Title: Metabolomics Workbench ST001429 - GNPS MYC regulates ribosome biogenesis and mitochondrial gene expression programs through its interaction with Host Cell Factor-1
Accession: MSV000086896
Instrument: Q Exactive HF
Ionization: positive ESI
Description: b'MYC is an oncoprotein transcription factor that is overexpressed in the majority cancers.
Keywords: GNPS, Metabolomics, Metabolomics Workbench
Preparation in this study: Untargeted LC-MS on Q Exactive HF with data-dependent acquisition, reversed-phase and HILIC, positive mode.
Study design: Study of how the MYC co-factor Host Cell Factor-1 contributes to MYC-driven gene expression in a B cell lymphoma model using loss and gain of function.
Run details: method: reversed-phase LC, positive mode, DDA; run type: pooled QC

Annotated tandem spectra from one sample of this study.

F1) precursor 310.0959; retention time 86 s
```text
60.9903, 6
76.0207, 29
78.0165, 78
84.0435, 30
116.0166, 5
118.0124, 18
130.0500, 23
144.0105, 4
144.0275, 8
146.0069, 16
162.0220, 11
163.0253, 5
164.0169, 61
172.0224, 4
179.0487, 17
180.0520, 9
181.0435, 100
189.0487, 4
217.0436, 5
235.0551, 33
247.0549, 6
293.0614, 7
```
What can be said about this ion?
No confident match or formula.

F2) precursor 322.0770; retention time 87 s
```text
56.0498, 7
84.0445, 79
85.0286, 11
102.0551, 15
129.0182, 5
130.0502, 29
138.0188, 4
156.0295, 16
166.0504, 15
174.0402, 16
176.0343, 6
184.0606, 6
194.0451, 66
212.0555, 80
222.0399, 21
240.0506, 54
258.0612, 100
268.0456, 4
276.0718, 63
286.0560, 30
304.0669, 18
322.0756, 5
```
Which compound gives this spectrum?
C11H16NO10+; most likely C11H15NO10 as [M+H]+. No structure assigned. Class: Carboxylic acids and derivatives.
Candidates for C11H15NO10 [M+H]+, with the chance of each: O=C(O)CCC(NC(=O)CC(O)(CC(=O)O)C(=O)O)C(=O)O 0.37; O=C(O)CCC(NC(=O)C(O)(CC(=O)O)CC(=O)O)C(=O)O 0.11; NC(CCC(=O)O)C(=O)OC(CC(=O)O)(CC(=O)O)C(=O)O 0.06; not listed 0.46
Peak assignments: 322.0756 = precursor; 304.0669 = C11H14NO9+ (H2O lost); 286.0560 = C11H12NO8+ (2 H2O lost); 276.0718 = C10H14NO8+ (CH2O2 lost); 268.0456 = C11H10NO7+ (3 H2O lost); 258.0612 = C10H12NO7+ (CH2O2 + H2O lost); 240.0506 = C10H10NO6+ (CH6O4 lost); 222.0399 = C10H8NO5+ (CH8O5 lost); 212.0555 = C9H10NO5+ (C2H6O5 lost); 194.0451 = C9H8NO4+ (C2H8O6 lost); 184.0606 = C8H10NO4+ (C3H6O6 lost); 176.0343 = C9H6NO3+ (C2H10O7 lost); 174.0402 = C6H8NO5+ (C5H8O5 lost); 166.0504 = C8H8NO3+ (C3H8O7 lost); 156.0295 = C6H6NO4+ (C5H10O6 lost); 138.0188 = C6H4NO3+ (C5H12O7 lost); 130.0502 = C5H8NO3+ (C6H8O7 lost); 129.0182 = C5H5O4+ (C6H11NO6 lost); 102.0551 = C4H8NO2+; 85.0286 = C4H5O2+; 84.0445 = C4H6NO+; 56.0498 = C3H6N+

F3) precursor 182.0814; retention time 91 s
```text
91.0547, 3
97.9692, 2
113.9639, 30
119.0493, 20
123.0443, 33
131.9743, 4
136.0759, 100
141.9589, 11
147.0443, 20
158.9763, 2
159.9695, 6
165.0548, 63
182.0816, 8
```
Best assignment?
Tyrosine, C9H11NO3, [M+H]+, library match (level 2). SMILES NC(Cc1ccc(O)cc1)C(=O)O.
Peak assignments: 182.0816 = precursor; 165.0548 = C9H9O3+ (NH3 lost); 147.0443 = C9H7O2+ (H2O + NH3 lost); 136.0759 = C8H10NO+ (CH2O2 lost); 123.0443 = C7H7O2+ (C2H5NO lost); 119.0493 = C8H7O+ (CH5NO2 lost); 91.0547 = C7H7+ (C2H5NO3 lost)

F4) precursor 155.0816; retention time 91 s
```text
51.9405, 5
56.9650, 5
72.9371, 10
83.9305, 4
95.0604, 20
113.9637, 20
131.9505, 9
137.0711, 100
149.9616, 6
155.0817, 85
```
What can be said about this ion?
C7H11N2O2+; most likely C7H10N2O2 as [M+H]+. No structure assigned.
Peak assignments: 155.0817 = precursor; 137.0711 = C7H9N2O+ (H2O lost); 95.0604 = C5H7N2+ (C2H4O2 lost)

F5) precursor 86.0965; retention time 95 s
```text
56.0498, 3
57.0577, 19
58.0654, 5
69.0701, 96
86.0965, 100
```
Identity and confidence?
The ion is C5H12N+. May be an in-source fragment.
Peak assignments: 86.0965 = precursor; 69.0701 = C5H9+ (NH3 lost); 58.0654 = C3H8N+ (C2H4 lost)

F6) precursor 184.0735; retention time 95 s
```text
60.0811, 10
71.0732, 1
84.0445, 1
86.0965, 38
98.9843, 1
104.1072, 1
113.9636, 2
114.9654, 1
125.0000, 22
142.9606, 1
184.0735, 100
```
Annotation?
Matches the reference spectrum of Phosphocholine. Formula C5H15NO4P, ion [M]+, structure C[N+](C)(C)CCOP(=O)(O)O.
Peak assignments: 184.0735 = precursor; 125.0000 = C2H6O4P+ (C3H9N lost); 104.1072 = C5H14NO+ choline; 98.9843 = H4O4P+ (C5H11N lost); 86.0965 = C5H12N+ (H3PO4 lost); 60.0811 = C3H10N+ protonated trimethylamine

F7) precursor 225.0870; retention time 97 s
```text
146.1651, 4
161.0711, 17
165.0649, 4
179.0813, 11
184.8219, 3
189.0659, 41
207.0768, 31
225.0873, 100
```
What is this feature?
C10H13N2O4+; most likely C10H12N2O4 as [M+H]+. No structure assigned.
Candidates for C10H12N2O4 [M+H]+, with the chance of each: 3-[5-(2-carboxyethyl)pyrazin-2-yl]propanoic acid, O=C(O)CCc1cnc(CCC(=O)O)cn1 0.20; not listed 0.80
Peak assignments: 225.0873 = precursor; 207.0768 = C10H11N2O3+ (H2O lost); 189.0659 = C10H9N2O2+ (2 H2O lost); 179.0813 = C9H11N2O2+ (CH2O2 lost); 161.0711 = C9H9N2O+ (CH2O2 + H2O lost)

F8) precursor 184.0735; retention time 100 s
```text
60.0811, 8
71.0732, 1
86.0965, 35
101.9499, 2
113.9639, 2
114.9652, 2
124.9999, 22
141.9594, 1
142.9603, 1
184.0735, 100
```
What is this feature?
Phosphocholine, C[N+](C)(C)CCOP(=O)([O-])O; C5H15NO4P, [M]+. No standard was run.
Candidates for C5H14NO4P [M]+, with the chance of each: Phosphocholine, C[N+](C)(C)CCOP(=O)([O-])O 0.95; not listed 0.05
Peak assignments: 184.0735 = precursor; 124.9999 = C2H6O4P+ (C3H9N lost); 86.0965 = C5H12N+ (H3PO4 lost); 60.0811 = C3H10N+ protonated trimethylamine

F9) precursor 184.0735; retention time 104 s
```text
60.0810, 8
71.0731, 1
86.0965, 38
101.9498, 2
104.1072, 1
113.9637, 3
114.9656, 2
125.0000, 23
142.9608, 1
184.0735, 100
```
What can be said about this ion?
Putatively Phosphocholine (C5H15NO4P, [M]+): C[N+](C)(C)CCOP(=O)(O)O.
Peak assignments: 184.0735 = precursor; 125.0000 = C2H6O4P+ (C3H9N lost); 104.1072 = C5H14NO+ choline; 86.0965 = C5H12N+ (H3PO4 lost); 60.0810 = C3H10N+ protonated trimethylamine

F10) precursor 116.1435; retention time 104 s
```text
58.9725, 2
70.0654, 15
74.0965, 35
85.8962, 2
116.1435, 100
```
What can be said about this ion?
C7H18N+; most likely C7H17N as [M+H]+. No structure assigned.
Candidates for C7H17N [M+H]+, with the chance of each: CCCN(CC)CC 0.11; N-methyl-N-propan-2-ylpropan-1-amine, CCCN(C)C(C)C 0.09; not listed 0.80
Peak assignments: 116.1435 = precursor; 74.0965 = C4H12N+ (C3H6 lost)

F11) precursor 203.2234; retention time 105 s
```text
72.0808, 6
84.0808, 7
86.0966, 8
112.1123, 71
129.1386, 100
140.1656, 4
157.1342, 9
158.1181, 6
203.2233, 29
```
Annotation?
Spermine, NCCCNCCCCNCCCN; C10H26N4, [M+H]+. No standard was run.
Candidates for C10H26N4 [M+H]+, with the chance of each: Spermine, NCCCNCCCCNCCCN 0.91; not listed 0.09
Peak assignments: 203.2233 = precursor; 129.1386 = C7H17N2+ (C3H10N2 lost); 86.0966 = C5H12N+ (C5H15N3 lost); 84.0808 = C5H10N+ (C5H17N3 lost); 72.0808 = C4H10N+ (C6H17N3 lost)

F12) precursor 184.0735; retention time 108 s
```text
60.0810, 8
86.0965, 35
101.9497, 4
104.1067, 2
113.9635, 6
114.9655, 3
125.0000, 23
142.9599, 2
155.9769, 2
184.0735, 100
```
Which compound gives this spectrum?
Level 2: Phosphocholine | C5H15NO4P | [M]+ | C[N+](C)(C)CCOP(=O)(O)O.
Peak assignments: 184.0735 = precursor; 125.0000 = C2H6O4P+ (C3H9N lost); 104.1067 = C5H14NO+ choline; 86.0965 = C5H12N+ (H3PO4 lost); 60.0810 = C3H10N+ protonated trimethylamine
